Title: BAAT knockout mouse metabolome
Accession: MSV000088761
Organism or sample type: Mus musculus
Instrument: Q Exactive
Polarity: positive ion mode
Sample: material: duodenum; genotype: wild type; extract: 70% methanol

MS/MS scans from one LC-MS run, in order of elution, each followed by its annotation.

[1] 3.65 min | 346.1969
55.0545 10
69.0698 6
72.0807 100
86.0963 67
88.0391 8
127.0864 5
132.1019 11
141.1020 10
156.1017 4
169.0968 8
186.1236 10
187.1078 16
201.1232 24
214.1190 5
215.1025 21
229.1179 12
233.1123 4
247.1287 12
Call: C15H28N3O6+; most likely C15H27N3O6 as [M+H]+. No structure assigned. Class: Polypeptides.
Annotated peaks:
- m/z 55.0545 C4H7+
- m/z 69.0698 C5H9+
- m/z 72.0807 C4H10N+
- m/z 86.0963 C5H12N+
- m/z 88.0391 C3H6NO2+
- m/z 127.0864 C6H11N2O+
- m/z 132.1019 C6H14NO2+
- m/z 141.1020 C7H13N2O+
- m/z 156.1017 C8H14NO2+ (C7H14N2O4 lost)
- m/z 169.0968 C8H13N2O2+ (C7H15NO4 lost)
- m/z 186.1236 C8H16N3O2+ (C7H12O4 lost)
- m/z 187.1078 C8H15N2O3+ (C7H13NO3 lost)
- m/z 201.1232 C9H17N2O3+ (C6H11NO3 lost)
- m/z 214.1190 C9H16N3O3+ (C6H12O3 lost)
- m/z 215.1025 C9H15N2O4+ (C6H13NO2 lost)
- m/z 229.1179 C10H17N2O4+ (C5H11NO2 lost)
- m/z 233.1123 C9H17N2O5+ (C6H11NO lost)
- m/z 247.1287 C10H19N2O5+ (C5H9NO lost)
Structure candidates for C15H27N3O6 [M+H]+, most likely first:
- Val-Asp-Ile, CCC(C)C(NC(=O)C(CC(=O)O)NC(=O)C(N)C(C)C)C(=O)O, p=9%
- Val-Asp-Leu, CC(C)CC(NC(=O)C(CC(=O)O)NC(=O)C(N)C(C)C)C(=O)O, p=7%
- something else, p=84%

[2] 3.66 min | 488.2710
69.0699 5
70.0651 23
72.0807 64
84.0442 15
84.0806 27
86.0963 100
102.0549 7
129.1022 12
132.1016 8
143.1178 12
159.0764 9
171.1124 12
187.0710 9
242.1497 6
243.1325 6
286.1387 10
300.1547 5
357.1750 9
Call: C21H38N5O8+; most likely C21H37N5O8 as [M+H]+. No structure assigned.
Annotated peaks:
- m/z 69.0699 C5H9+
- m/z 70.0651 C4H8N+
- m/z 72.0807 C4H10N+
- m/z 84.0442 C4H6NO+
- m/z 84.0806 C5H10N+
- m/z 86.0963 C5H12N+
- m/z 102.0549 C4H8NO2+
- m/z 129.1022 C6H13N2O+
- m/z 132.1016 C6H14NO2+
- m/z 143.1178 C7H15N2O+
- m/z 159.0764 C6H11N2O3+
- m/z 171.1124 C8H15N2O2+
- m/z 187.0710 C7H11N2O4+
- m/z 242.1497 C11H20N3O3+
- m/z 286.1387 C12H20N3O5+
- m/z 300.1547 C13H22N3O5+ (C8H16N2O3 lost)

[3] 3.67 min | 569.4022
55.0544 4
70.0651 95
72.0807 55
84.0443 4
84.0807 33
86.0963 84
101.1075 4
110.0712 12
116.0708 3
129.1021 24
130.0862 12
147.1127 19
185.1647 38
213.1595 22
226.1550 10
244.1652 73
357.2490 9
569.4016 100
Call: C28H53N6O6+; most likely C28H52N6O6 as [M+H]+. No structure assigned. Class: Polypeptides.
Annotated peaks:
- m/z 55.0544 C4H7+
- m/z 70.0651 C4H8N+
- m/z 72.0807 C4H10N+
- m/z 84.0443 C4H6NO+
- m/z 84.0807 C5H10N+
- m/z 86.0963 C5H12N+
- m/z 101.1075 C5H13N2+
- m/z 110.0712 C5H8N3+
- m/z 129.1021 C6H13N2O+
- m/z 130.0862 C6H12NO2+
- m/z 147.1127 C6H15N2O2+
- m/z 185.1647 C10H21N2O+
- m/z 213.1595 C11H21N2O2+
- m/z 226.1550 C11H20N3O2+
- m/z 244.1652 C11H22N3O3+
- m/z 357.2490 C17H33N4O4+
- m/z 569.4016 C28H53N6O6+ (precursor)

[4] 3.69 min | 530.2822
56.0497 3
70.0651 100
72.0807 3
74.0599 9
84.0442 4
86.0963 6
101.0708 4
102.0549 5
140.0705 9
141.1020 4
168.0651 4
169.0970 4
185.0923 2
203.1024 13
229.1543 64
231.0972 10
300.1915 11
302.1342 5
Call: C23H40N5O9+; most likely C23H39N5O9 as [M+H]+. No structure assigned. Class: Polypeptides.
Annotated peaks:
- m/z 70.0651 C4H8N+
- m/z 74.0599 C3H8NO+
- m/z 84.0442 C4H6NO+
- m/z 86.0963 C5H12N+
- m/z 101.0708 C4H9N2O+
- m/z 102.0549 C4H8NO2+
- m/z 140.0705 C7H10NO2+
- m/z 203.1024 C8H15N2O4+
- m/z 229.1543 C11H21N2O3+
- m/z 231.0972 C9H15N2O5+
- m/z 300.1915 C14H26N3O4+
- m/z 302.1342 C12H20N3O6+

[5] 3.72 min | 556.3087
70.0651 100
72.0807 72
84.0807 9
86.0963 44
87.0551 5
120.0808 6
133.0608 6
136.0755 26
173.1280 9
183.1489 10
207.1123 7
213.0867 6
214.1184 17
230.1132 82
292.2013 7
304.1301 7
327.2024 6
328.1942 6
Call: C24H42N7O8+; most likely C24H41N7O8 as [M+H]+. No structure assigned. Class: Polypeptides.
Annotated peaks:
- m/z 70.0651 C4H8N+
- m/z 72.0807 C4H10N+
- m/z 84.0807 C5H10N+
- m/z 86.0963 C5H12N+
- m/z 87.0551 C3H7N2O+
- m/z 120.0808 C8H10N+
- m/z 133.0608 C4H9N2O3+
- m/z 136.0755 C8H10NO+
- m/z 173.1280 C8H17N2O2+
- m/z 183.1489 C10H19N2O+
- m/z 207.1123 C11H15N2O2+
- m/z 213.0867 C9H13N2O4+
- m/z 214.1184 C9H16N3O3+
- m/z 230.1132 C9H16N3O4+
- m/z 292.2013 C16H26N3O2+
- m/z 304.1301 C16H14N7+
- m/z 327.2024 C15H27N4O4+
- m/z 328.1942 C9H26N7O6+

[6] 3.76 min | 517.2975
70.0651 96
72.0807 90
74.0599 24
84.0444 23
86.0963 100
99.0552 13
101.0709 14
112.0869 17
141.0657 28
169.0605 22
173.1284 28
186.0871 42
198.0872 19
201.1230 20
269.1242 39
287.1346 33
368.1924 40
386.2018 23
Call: C22H41N6O8+; most likely C22H40N6O8 as [M+H]+. No structure assigned. Class: Carboxylic acids and derivatives.
Annotated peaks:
- m/z 70.0651 C4H8N+
- m/z 72.0807 C4H10N+
- m/z 74.0599 C3H8NO+
- m/z 84.0444 C4H6NO+
- m/z 86.0963 C5H12N+
- m/z 99.0552 C4H7N2O+
- m/z 101.0709 C4H9N2O+
- m/z 112.0869 C5H10N3+
- m/z 141.0657 C6H9N2O2+
- m/z 169.0605 C7H9N2O3+
- m/z 173.1284 C8H17N2O2+
- m/z 186.0871 C7H12N3O3+
- m/z 198.0872 C8H12N3O3+
- m/z 201.1230 C9H17N2O3+
- m/z 269.1242 C11H17N4O4+
- m/z 287.1346 C11H19N4O5+
- m/z 368.1924 C16H26N5O5+ (C6H15NO3 lost)
- m/z 386.2018 C16H28N5O6+ (C6H13NO2 lost)

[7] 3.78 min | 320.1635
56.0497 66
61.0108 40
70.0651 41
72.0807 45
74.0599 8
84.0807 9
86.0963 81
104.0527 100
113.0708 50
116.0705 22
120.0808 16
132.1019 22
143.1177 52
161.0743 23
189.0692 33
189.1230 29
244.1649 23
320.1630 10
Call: C13H26N3O4S+; most likely C13H25N3O4S as [M+H]+. No structure assigned. Class: Carboxylic acids and derivatives.
Annotated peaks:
- m/z 56.0497 C3H6N+
- m/z 61.0108 C2H5S+
- m/z 70.0651 C4H8N+
- m/z 72.0807 C4H10N+
- m/z 74.0599 C3H8NO+
- m/z 84.0807 C5H10N+
- m/z 86.0963 C5H12N+
- m/z 104.0527 C4H10NS+
- m/z 113.0708 C5H9N2O+
- m/z 116.0705 C5H10NO2+
- m/z 120.0808 C8H10N+
- m/z 132.1019 C6H14NO2+ (C7H12N2O2S lost)
- m/z 143.1177 C7H15N2O+ (C6H11NO3S lost)
- m/z 161.0743 C6H13N2OS+ (C7H13NO3 lost)
- m/z 189.0692 C7H13N2O2S+ (C6H13NO2 lost)
- m/z 189.1230 C8H17N2O3+ (C5H9NOS lost)
- m/z 244.1649 C11H22N3O3+ (C2H4OS lost)
- m/z 320.1630 C13H26N3O4S+ (precursor)

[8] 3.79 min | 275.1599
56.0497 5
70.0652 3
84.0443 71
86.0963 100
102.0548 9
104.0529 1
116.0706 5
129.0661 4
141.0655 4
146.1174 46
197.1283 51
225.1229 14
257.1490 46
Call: C12H23N2O5+; most likely C12H22N2O5 as [M+H]+. No structure assigned. Class: Carboxylic acids and derivatives.
Annotated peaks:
- m/z 56.0497 C3H6N+
- m/z 84.0443 C4H6NO+ (C8H17NO4 lost)
- m/z 86.0963 C5H12N+ (C7H11NO5 lost)
- m/z 102.0548 C4H8NO2+ (C8H15NO3 lost)
- m/z 116.0706 C5H10NO2+ (C7H13NO3 lost)
- m/z 129.0661 C5H9N2O2+ (C7H14O3 lost)
- m/z 146.1174 C7H16NO2+ (C5H7NO3 lost)
- m/z 197.1283 C10H17N2O2+ (C2H6O3 lost)
- m/z 225.1229 C11H17N2O3+ (CH6O2 lost)
- m/z 257.1490 C12H21N2O4+ (H2O lost)
Structure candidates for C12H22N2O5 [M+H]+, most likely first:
- COC(=O)C(CC(C)C)NC(=O)C(N)CCC(=O)O (in silico), p=18%
- something else, p=82%

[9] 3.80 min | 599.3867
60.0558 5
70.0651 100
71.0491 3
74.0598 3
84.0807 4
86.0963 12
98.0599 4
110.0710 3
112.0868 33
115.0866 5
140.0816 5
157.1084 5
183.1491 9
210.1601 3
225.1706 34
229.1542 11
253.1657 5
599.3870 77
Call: The ion is C27H51N8O7+.
Annotated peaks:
- m/z 70.0651 C4H8N+
- m/z 86.0963 C5H12N+
- m/z 112.0868 C5H10N3+
- m/z 115.0866 C5H11N2O+
- m/z 140.0816 C6H10N3O+
- m/z 157.1084 C6H13N4O+
- m/z 183.1491 C10H19N2O+
- m/z 225.1706 C11H21N4O+
- m/z 229.1542 C11H21N2O3+
- m/z 253.1657 C12H21N4O2+
- m/z 599.3870 C27H51N8O7+ (precursor)

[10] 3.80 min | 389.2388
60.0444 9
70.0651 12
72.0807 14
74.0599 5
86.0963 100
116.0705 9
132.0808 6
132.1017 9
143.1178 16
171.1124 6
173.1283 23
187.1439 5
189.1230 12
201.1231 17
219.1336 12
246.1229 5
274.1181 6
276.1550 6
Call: C17H33N4O6+; most likely C17H32N4O6 as [M+H]+. No structure assigned. Class: Polypeptides.
Annotated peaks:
- m/z 60.0444 C2H6NO+
- m/z 70.0651 C4H8N+
- m/z 72.0807 C4H10N+
- m/z 74.0599 C3H8NO+
- m/z 86.0963 C5H12N+
- m/z 116.0705 C5H10NO2+
- m/z 132.0808 C9H10N+
- m/z 132.1017 C6H14NO2+
- m/z 143.1178 C7H15N2O+
- m/z 171.1124 C8H15N2O2+
- m/z 173.1283 C8H17N2O2+
- m/z 187.1439 C9H19N2O2+
- m/z 189.1230 C8H17N2O3+
- m/z 201.1231 C9H17N2O3+ (C8H16N2O3 lost)
- m/z 219.1336 C9H19N2O4+ (C8H14N2O2 lost)
- m/z 276.1550 C11H22N3O5+ (C6H11NO lost)

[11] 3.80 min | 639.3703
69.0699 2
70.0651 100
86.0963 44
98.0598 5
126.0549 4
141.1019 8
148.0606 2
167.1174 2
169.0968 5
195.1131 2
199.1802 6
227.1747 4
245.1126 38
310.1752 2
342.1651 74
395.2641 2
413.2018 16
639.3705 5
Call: C30H51N6O9+; most likely C30H50N6O9 as [M+H]+. No structure assigned. Class: Polypeptides.
Annotated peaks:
- m/z 70.0651 C4H8N+
- m/z 86.0963 C5H12N+
- m/z 98.0598 C5H8NO+
- m/z 126.0549 C6H8NO2+
- m/z 141.1019 C7H13N2O+
- m/z 169.0968 C8H13N2O2+
- m/z 199.1802 C11H23N2O+
- m/z 245.1126 C10H17N2O5+
- m/z 342.1651 C15H24N3O6+
- m/z 413.2018 C18H29N4O7+
- m/z 639.3705 C30H51N6O9+ (precursor)
Structure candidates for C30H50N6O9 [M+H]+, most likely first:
- CCC(C)C(N)C(=O)NC(C(=O)NC(C)C(=O)N1CCCC1C(=O)N1CCCC1C(=O)NC(CCC(=O)O)C(=O)O)C(C)CC (in silico), p=8%
- CCC(C)C(N)C(=O)NC(CC(C)C)C(=O)NC(C)C(=O)N1CCCC1C(=O)N1CCCC1C(=O)NC(CCC(=O)O)C(=O)O (in silico), p=3%
- something else, p=89%

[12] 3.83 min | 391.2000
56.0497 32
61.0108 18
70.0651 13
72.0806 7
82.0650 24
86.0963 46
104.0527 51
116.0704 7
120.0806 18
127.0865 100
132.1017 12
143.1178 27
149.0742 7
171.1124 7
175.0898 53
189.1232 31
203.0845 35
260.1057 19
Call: C16H31N4O5S+; most likely C16H30N4O5S as [M+H]+. No structure assigned. Class: Polypeptides.
Annotated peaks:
- m/z 56.0497 C3H6N+
- m/z 61.0108 C2H5S+
- m/z 70.0651 C4H8N+
- m/z 72.0806 C4H10N+
- m/z 82.0650 C5H8N+
- m/z 86.0963 C5H12N+
- m/z 104.0527 C4H10NS+
- m/z 116.0704 C5H10NO2+
- m/z 120.0806 C8H10N+
- m/z 127.0865 C6H11N2O+
- m/z 132.1017 C6H14NO2+
- m/z 143.1178 C7H15N2O+
- m/z 149.0742 C5H13N2OS+
- m/z 171.1124 C8H15N2O2+
- m/z 175.0898 C7H15N2OS+
- m/z 189.1232 C8H17N2O3+
- m/z 260.1057 C10H18N3O3S+ (C6H13NO2 lost)

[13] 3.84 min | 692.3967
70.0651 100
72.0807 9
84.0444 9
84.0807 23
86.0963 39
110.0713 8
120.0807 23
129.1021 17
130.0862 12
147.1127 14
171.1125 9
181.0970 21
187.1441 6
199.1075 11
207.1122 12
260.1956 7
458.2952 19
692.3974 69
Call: C33H54N7O9+; most likely C33H53N7O9 as [M+H]+. No structure assigned. Class: Polypeptides.
Annotated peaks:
- m/z 70.0651 C4H8N+
- m/z 72.0807 C4H10N+
- m/z 84.0444 C4H6NO+
- m/z 84.0807 C5H10N+
- m/z 86.0963 C5H12N+
- m/z 110.0713 C5H8N3+
- m/z 120.0807 C8H10N+
- m/z 129.1021 C6H13N2O+
- m/z 130.0862 C6H12NO2+
- m/z 147.1127 C6H15N2O2+
- m/z 171.1125 C8H15N2O2+
- m/z 181.0970 C9H13N2O2+
- m/z 187.1441 C9H19N2O2+
- m/z 199.1075 C9H15N2O3+
- m/z 207.1122 C11H15N2O2+
- m/z 458.2952 C21H40N5O6+
- m/z 692.3974 C33H54N7O9+ (precursor)
Structure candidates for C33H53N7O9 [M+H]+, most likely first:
- CC(C)CC(NC(=O)C(NC(=O)C1CCCN1C(=O)C(Cc1ccccc1)NC(=O)C(N)CO)C(C)O)C(=O)NC(CCCCN)C(=O)O (in silico), p=11%
- something else, p=89%

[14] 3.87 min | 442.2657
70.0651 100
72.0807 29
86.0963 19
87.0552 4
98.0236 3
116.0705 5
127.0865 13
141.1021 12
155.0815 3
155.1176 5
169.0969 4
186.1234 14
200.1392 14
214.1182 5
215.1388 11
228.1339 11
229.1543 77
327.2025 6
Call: C20H36N5O6+; most likely C20H35N5O6 as [M+H]+. No structure assigned.
Annotated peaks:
- m/z 70.0651 C4H8N+
- m/z 72.0807 C4H10N+
- m/z 86.0963 C5H12N+
- m/z 116.0705 C5H10NO2+
- m/z 127.0865 C6H11N2O+
- m/z 141.1021 C7H13N2O+
- m/z 155.1176 C8H15N2O+
- m/z 169.0969 C8H13N2O2+
- m/z 186.1234 C8H16N3O2+
- m/z 200.1392 C9H18N3O2+
- m/z 214.1182 C9H16N3O3+
- m/z 215.1388 C10H19N2O3+
- m/z 228.1339 C10H18N3O3+
- m/z 229.1543 C11H21N2O3+
- m/z 327.2025 C15H27N4O4+ (C5H9NO2 lost)
Structure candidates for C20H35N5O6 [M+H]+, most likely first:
- CCC(C)C(NC(=O)C1CCCN1C(=O)C(NC(=O)C(N)CC(N)=O)C(C)C)C(=O)O (in silico), p=10%
- CC(C)CC(NC(=O)C1CCCN1C(=O)C(NC(=O)C(N)CC(N)=O)C(C)C)C(=O)O (in silico), p=5%
- something else, p=85%

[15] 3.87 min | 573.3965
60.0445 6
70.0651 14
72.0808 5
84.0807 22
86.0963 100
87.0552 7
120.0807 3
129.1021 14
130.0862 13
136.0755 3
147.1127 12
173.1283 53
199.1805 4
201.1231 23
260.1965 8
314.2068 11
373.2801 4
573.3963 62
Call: C27H53N6O7+; most likely C27H52N6O7 as [M+H]+. No structure assigned. Class: Carboxylic acids and derivatives.
Annotated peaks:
- m/z 60.0445 C2H6NO+
- m/z 70.0651 C4H8N+
- m/z 72.0808 C4H10N+
- m/z 84.0807 C5H10N+
- m/z 86.0963 C5H12N+
- m/z 87.0552 C3H7N2O+
- m/z 129.1021 C6H13N2O+
- m/z 130.0862 C6H12NO2+
- m/z 147.1127 C6H15N2O2+
- m/z 173.1283 C8H17N2O2+
- m/z 201.1231 C9H17N2O3+
- m/z 260.1965 C12H26N3O3+
- m/z 314.2068 C15H28N3O4+
- m/z 573.3963 C27H53N6O7+ (precursor)

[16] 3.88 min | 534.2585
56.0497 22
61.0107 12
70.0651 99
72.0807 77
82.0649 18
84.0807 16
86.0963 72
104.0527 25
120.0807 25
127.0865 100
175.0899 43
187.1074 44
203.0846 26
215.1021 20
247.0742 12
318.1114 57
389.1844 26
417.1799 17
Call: C22H40N5O8S+; most likely C22H39N5O8S as [M+H]+. No structure assigned. Class: Carboxylic acids and derivatives.
Annotated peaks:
- m/z 56.0497 C3H6N+
- m/z 61.0107 C2H5S+
- m/z 70.0651 C4H8N+
- m/z 72.0807 C4H10N+
- m/z 82.0649 C5H8N+
- m/z 84.0807 C5H10N+
- m/z 86.0963 C5H12N+
- m/z 104.0527 C4H10NS+
- m/z 120.0807 C8H10N+
- m/z 127.0865 C6H11N2O+
- m/z 175.0899 C7H15N2OS+
- m/z 187.1074 C8H15N2O3+
- m/z 215.1021 C9H15N2O4+
- m/z 318.1114 C12H20N3O5S+
- m/z 389.1844 C16H29N4O5S+ (C6H11NO3 lost)
- m/z 417.1799 C17H29N4O6S+ (C5H11NO2 lost)
Structure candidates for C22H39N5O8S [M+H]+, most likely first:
- CSCCC(NC(=O)C(C)N)C(=O)NC(CC(=O)O)C(=O)NC(C(=O)NC(C(=O)O)C(C)C)C(C)C (in silico), p=17%
- something else, p=83%

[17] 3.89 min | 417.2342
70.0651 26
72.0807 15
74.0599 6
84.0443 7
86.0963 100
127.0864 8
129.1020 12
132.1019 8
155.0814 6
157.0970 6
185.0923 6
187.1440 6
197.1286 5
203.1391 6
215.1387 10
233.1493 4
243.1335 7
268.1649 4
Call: C18H33N4O7+; most likely C18H32N4O7 as [M+H]+. No structure assigned.
Annotated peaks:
- m/z 70.0651 C4H8N+
- m/z 72.0807 C4H10N+
- m/z 74.0599 C3H8NO+
- m/z 84.0443 C4H6NO+
- m/z 86.0963 C5H12N+
- m/z 127.0864 C6H11N2O+
- m/z 129.1020 C6H13N2O+
- m/z 132.1019 C6H14NO2+
- m/z 155.0814 C7H11N2O2+
- m/z 157.0970 C7H13N2O2+
- m/z 185.0923 C8H13N2O3+
- m/z 187.1440 C9H19N2O2+
- m/z 197.1286 C10H17N2O2+
- m/z 203.1391 C9H19N2O3+
- m/z 215.1387 C10H19N2O3+
- m/z 233.1493 C10H21N2O4+ (C8H12N2O3 lost)
- m/z 243.1335 C11H19N2O4+ (C7H14N2O3 lost)
- m/z 268.1649 C13H22N3O3+ (C5H11NO4 lost)

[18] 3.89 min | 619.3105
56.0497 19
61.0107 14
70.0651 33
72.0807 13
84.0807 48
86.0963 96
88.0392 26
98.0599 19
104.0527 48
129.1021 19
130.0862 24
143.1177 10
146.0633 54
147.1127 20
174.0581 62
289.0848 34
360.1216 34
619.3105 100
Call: C26H47N6O9S+; most likely C26H46N6O9S as [M+H]+. No structure assigned. Class: Polypeptides.
Annotated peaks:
- m/z 56.0497 C3H6N+
- m/z 61.0107 C2H5S+
- m/z 70.0651 C4H8N+
- m/z 72.0807 C4H10N+
- m/z 84.0807 C5H10N+
- m/z 86.0963 C5H12N+
- m/z 88.0392 C3H6NO2+
- m/z 98.0599 C5H8NO+
- m/z 104.0527 C4H10NS+
- m/z 129.1021 C6H13N2O+
- m/z 130.0862 C6H12NO2+
- m/z 143.1177 C7H15N2O+
- m/z 146.0633 C6H12NOS+
- m/z 147.1127 C6H15N2O2+
- m/z 174.0581 C7H12NO2S+
- m/z 360.1216 C14H22N3O6S+
- m/z 619.3105 C26H47N6O9S+ (precursor)
Structure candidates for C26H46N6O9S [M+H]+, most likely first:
- CCC(C)C(NC(=O)C(C)NC(=O)C(CC(=O)O)NC(=O)C(CCSC)NC(C)=O)C(=O)NC(CCCCN)C(=O)O (in silico), p=15%
- something else, p=85%

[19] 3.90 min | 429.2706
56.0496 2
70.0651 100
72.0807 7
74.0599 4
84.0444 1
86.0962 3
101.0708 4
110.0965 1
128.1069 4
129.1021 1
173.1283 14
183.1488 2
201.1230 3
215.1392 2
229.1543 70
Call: C20H37N4O6+; most likely C20H36N4O6 as [M+H]+. No structure assigned.
Annotated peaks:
- m/z 70.0651 C4H8N+
- m/z 72.0807 C4H10N+
- m/z 74.0599 C3H8NO+
- m/z 101.0708 C4H9N2O+
- m/z 173.1283 C8H17N2O2+
- m/z 229.1543 C11H21N2O3+
Structure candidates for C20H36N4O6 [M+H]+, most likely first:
- CCC(C)C(NC(=O)C1CCCN1C(=O)C(NC(=O)C(N)C(C)O)C(C)C)C(=O)O (in silico), p=9%
- CC(C)CC(NC(=O)C1CCCN1C(=O)C(NC(=O)C(N)C(C)O)C(C)C)C(=O)O (in silico), p=3%
- something else, p=88%

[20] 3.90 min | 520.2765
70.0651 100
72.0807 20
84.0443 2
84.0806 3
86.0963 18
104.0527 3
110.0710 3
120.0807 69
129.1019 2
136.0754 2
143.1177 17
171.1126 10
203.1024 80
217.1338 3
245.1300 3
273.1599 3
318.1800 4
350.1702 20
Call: C25H38N5O7+; most likely C25H37N5O7 as [M+H]+. No structure assigned. Class: Polypeptides.
Annotated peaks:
- m/z 70.0651 C4H8N+
- m/z 72.0807 C4H10N+
- m/z 86.0963 C5H12N+
- m/z 120.0807 C8H10N+
- m/z 143.1177 C7H15N2O+
- m/z 171.1126 C8H15N2O2+
- m/z 203.1024 C8H15N2O4+
- m/z 318.1800 C17H24N3O3+
- m/z 350.1702 C17H24N3O5+ (C8H14N2O2 lost)
Structure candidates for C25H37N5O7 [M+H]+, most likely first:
- CC(N)C(=O)NC(C(=O)NC(Cc1ccccc1)C(=O)N1CCCC1C(=O)NC(CO)C(=O)O)C(C)C (in silico), p=14%
- something else, p=86%

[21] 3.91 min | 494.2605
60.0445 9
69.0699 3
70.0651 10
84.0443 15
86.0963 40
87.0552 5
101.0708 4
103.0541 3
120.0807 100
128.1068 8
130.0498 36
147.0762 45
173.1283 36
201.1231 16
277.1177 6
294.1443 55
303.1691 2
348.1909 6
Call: C23H36N5O7+; most likely C23H35N5O7 as [M+H]+. No structure assigned. Class: Polypeptides.
Annotated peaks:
- m/z 60.0445 C2H6NO+
- m/z 70.0651 C4H8N+
- m/z 84.0443 C4H6NO+
- m/z 86.0963 C5H12N+
- m/z 87.0552 C3H7N2O+
- m/z 120.0807 C8H10N+
- m/z 128.1068 C7H14NO+
- m/z 130.0498 C5H8NO3+
- m/z 147.0762 C5H11N2O3+
- m/z 173.1283 C8H17N2O2+
- m/z 201.1231 C9H17N2O3+
- m/z 277.1177 C14H17N2O4+
- m/z 294.1443 C14H20N3O4+
- m/z 348.1909 C18H26N3O4+ (C5H10N2O3 lost)
Structure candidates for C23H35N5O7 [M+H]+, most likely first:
- CCC(C)C(NC(=O)C(N)CO)C(=O)NC(Cc1ccccc1)C(=O)NC(CCC(N)=O)C(=O)O (in silico), p=8%
- CC(C)CC(NC(=O)C(N)CO)C(=O)NC(Cc1ccccc1)C(=O)NC(CCC(N)=O)C(=O)O (in silico), p=5%
- something else, p=87%

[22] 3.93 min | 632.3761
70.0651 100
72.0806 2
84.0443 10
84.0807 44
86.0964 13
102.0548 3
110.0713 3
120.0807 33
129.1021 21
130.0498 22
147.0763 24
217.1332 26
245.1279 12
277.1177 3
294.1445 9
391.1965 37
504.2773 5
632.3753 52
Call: C31H50N7O7+; most likely C31H49N7O7 as [M+H]+. No structure assigned. Class: Polypeptides.
Annotated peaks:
- m/z 70.0651 C4H8N+
- m/z 84.0443 C4H6NO+
- m/z 84.0807 C5H10N+
- m/z 86.0964 C5H12N+
- m/z 120.0807 C8H10N+
- m/z 129.1021 C6H13N2O+
- m/z 130.0498 C5H8NO3+
- m/z 147.0763 C5H11N2O3+
- m/z 217.1332 C13H17N2O+
- m/z 245.1279 C14H17N2O2+
- m/z 294.1445 C14H20N3O4+
- m/z 391.1965 C19H27N4O5+
- m/z 632.3753 C31H50N7O7+ (precursor)

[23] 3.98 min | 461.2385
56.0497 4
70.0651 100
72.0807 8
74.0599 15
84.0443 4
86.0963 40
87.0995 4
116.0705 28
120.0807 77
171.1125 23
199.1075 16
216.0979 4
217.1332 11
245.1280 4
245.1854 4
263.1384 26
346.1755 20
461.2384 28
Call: C23H33N4O6+; most likely C23H32N4O6 as [M+H]+. No structure assigned. Class: Polypeptides.
Annotated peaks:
- m/z 70.0651 C4H8N+
- m/z 72.0807 C4H10N+
- m/z 74.0599 C3H8NO+
- m/z 86.0963 C5H12N+
- m/z 116.0705 C5H10NO2+
- m/z 120.0807 C8H10N+
- m/z 171.1125 C8H15N2O2+
- m/z 199.1075 C9H15N2O3+
- m/z 216.0979 C8H14N3O4+
- m/z 217.1332 C13H17N2O+
- m/z 245.1280 C14H17N2O2+
- m/z 245.1854 C12H25N2O3+
- m/z 263.1384 C14H19N2O3+ (C9H14N2O3 lost)
- m/z 346.1755 C18H24N3O4+ (C5H9NO2 lost)
- m/z 461.2384 C23H33N4O6+ (precursor)
Structure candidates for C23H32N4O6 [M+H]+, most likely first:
- CC(O)C(N)C(=O)N1CCCC1C(=O)NC(Cc1ccccc1)C(=O)N1CCCC1C(=O)O (in silico), p=17%
- something else, p=83%

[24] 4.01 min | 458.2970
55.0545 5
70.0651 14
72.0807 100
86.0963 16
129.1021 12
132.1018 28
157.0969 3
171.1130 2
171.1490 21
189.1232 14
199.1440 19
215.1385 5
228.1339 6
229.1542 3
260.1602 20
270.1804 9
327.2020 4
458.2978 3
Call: C21H40N5O6+; most likely C21H39N5O6 as [M+H]+. No structure assigned.
Annotated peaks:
- m/z 55.0545 C4H7+
- m/z 70.0651 C4H8N+
- m/z 72.0807 C4H10N+
- m/z 86.0963 C5H12N+
- m/z 129.1021 C6H13N2O+
- m/z 132.1018 C6H14NO2+
- m/z 171.1490 C9H19N2O+
- m/z 189.1232 C8H17N2O3+
- m/z 199.1440 C10H19N2O2+
- m/z 215.1385 C10H19N2O3+
- m/z 228.1339 C10H18N3O3+
- m/z 260.1602 C11H22N3O4+ (C10H18N2O2 lost)
- m/z 270.1804 C13H24N3O3+ (C8H16N2O3 lost)
- m/z 327.2020 C15H27N4O4+ (C6H13NO2 lost)
- m/z 458.2978 C21H40N5O6+ (precursor)
Structure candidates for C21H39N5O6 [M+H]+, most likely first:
- CC(C)CC(NC(=O)CNC(=O)C(C)NC(=O)C(NC(=O)C(N)C(C)C)C(C)C)C(=O)O (in silico), p=11%
- something else, p=89%

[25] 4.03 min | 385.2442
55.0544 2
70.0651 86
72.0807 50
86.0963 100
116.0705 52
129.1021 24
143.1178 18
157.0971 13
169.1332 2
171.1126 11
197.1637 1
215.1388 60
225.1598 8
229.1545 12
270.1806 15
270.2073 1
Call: C18H33N4O5+; most likely C18H32N4O5 as [M+H]+. No structure assigned.
Annotated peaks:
- m/z 70.0651 C4H8N+
- m/z 72.0807 C4H10N+
- m/z 86.0963 C5H12N+
- m/z 116.0705 C5H10NO2+
- m/z 129.1021 C6H13N2O+
- m/z 143.1178 C7H15N2O+
- m/z 157.0971 C7H13N2O2+
- m/z 171.1126 C8H15N2O2+
- m/z 215.1388 C10H19N2O3+ (C8H14N2O2 lost)
- m/z 225.1598 C12H21N2O2+ (C6H12N2O3 lost)
- m/z 229.1545 C11H21N2O3+ (C7H12N2O2 lost)
- m/z 270.1806 C13H24N3O3+ (C5H9NO2 lost)

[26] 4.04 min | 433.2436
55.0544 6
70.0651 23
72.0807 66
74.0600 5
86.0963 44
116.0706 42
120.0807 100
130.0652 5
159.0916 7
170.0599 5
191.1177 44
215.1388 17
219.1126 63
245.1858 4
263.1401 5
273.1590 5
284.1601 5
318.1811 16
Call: C22H33N4O5+; most likely C22H32N4O5 as [M+H]+. No structure assigned.
Annotated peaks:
- m/z 55.0544 C4H7+
- m/z 70.0651 C4H8N+
- m/z 72.0807 C4H10N+
- m/z 74.0600 C3H8NO+
- m/z 86.0963 C5H12N+
- m/z 116.0706 C5H10NO2+
- m/z 120.0807 C8H10N+
- m/z 130.0652 C9H8N+
- m/z 159.0916 C10H11N2+
- m/z 170.0599 C11H8NO+
- m/z 191.1177 C11H15N2O+
- m/z 215.1388 C10H19N2O3+
- m/z 219.1126 C12H15N2O2+
- m/z 245.1858 C12H25N2O3+ (C10H8N2O2 lost)
- m/z 273.1590 C16H21N2O2+ (C6H12N2O3 lost)
- m/z 284.1601 C13H22N3O4+ (C9H11NO lost)
- m/z 318.1811 C17H24N3O3+ (C5H9NO2 lost)
Structure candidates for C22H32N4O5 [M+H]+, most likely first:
- CC(NC(=O)C(N)Cc1ccccc1)C(=O)NC(C(=O)N1CCCC1C(=O)O)C(C)C (in silico), p=14%
- CC(N)C(=O)NC(Cc1ccccc1)C(=O)NC(C(=O)N1CCCC1C(=O)O)C(C)C (in silico), p=3%
- something else, p=83%

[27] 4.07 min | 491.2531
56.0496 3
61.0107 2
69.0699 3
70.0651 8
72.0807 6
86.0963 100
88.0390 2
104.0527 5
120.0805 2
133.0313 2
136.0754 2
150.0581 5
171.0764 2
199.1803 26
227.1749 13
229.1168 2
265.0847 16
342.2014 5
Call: C21H39N4O7S+; most likely C21H38N4O7S as [M+H]+. No structure assigned. Class: Polypeptides.
Annotated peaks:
- m/z 70.0651 C4H8N+
- m/z 72.0807 C4H10N+
- m/z 86.0963 C5H12N+
- m/z 104.0527 C4H10NS+
- m/z 150.0581 C5H12NO2S+
- m/z 199.1803 C11H23N2O+
- m/z 227.1749 C12H23N2O2+
- m/z 342.2014 C16H28N3O5+ (C5H11NO2S lost)

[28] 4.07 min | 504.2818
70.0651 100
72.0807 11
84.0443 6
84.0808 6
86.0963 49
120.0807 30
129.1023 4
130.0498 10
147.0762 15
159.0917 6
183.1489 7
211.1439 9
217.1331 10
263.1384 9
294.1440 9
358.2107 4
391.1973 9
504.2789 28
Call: C25H38N5O6+; most likely C25H37N5O6 as [M+H]+. No structure assigned. Class: Polypeptides.
Annotated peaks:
- m/z 70.0651 C4H8N+
- m/z 72.0807 C4H10N+
- m/z 84.0443 C4H6NO+
- m/z 84.0808 C5H10N+
- m/z 86.0963 C5H12N+
- m/z 120.0807 C8H10N+
- m/z 129.1023 C6H13N2O+
- m/z 130.0498 C5H8NO3+
- m/z 147.0762 C5H11N2O3+
- m/z 159.0917 C10H11N2+
- m/z 183.1489 C10H19N2O+
- m/z 211.1439 C11H19N2O2+
- m/z 217.1331 C13H17N2O+
- m/z 263.1384 C14H19N2O3+
- m/z 294.1440 C14H20N3O4+
- m/z 391.1973 C19H27N4O5+ (C6H11NO lost)
- m/z 504.2789 C25H38N5O6+ (precursor)
Structure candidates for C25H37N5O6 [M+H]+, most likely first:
- CC(C)CC(N)C(=O)N1CCCC1C(=O)NC(Cc1ccccc1)C(=O)NC(CCC(N)=O)C(=O)O (in silico), p=17%
- CCC(C)C(N)C(=O)N1CCCC1C(=O)NC(Cc1ccccc1)C(=O)NC(CCC(N)=O)C(=O)O (in silico), p=4%
- something else, p=79%

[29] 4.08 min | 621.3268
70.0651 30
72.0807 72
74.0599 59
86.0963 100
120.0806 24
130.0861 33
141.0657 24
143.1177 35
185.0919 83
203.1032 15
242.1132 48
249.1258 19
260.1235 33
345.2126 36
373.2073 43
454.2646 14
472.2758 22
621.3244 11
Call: C26H49N6O9S+; most likely C26H48N6O9S as [M+H]+. No structure assigned. Class: Carboxylic acids and derivatives.
Annotated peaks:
- m/z 70.0651 C4H8N+
- m/z 72.0807 C4H10N+
- m/z 74.0599 C3H8NO+
- m/z 86.0963 C5H12N+
- m/z 120.0806 C8H10N+
- m/z 130.0861 C6H12NO2+
- m/z 141.0657 C6H9N2O2+
- m/z 143.1177 C7H15N2O+
- m/z 185.0919 C8H13N2O3+
- m/z 242.1132 C10H16N3O4+
- m/z 260.1235 C10H18N3O5+
- m/z 345.2126 C15H29N4O5+
- m/z 373.2073 C16H29N4O6+
- m/z 472.2758 C21H38N5O7+ (C5H11NO2S lost)
- m/z 621.3244 C26H49N6O9S+ (precursor)
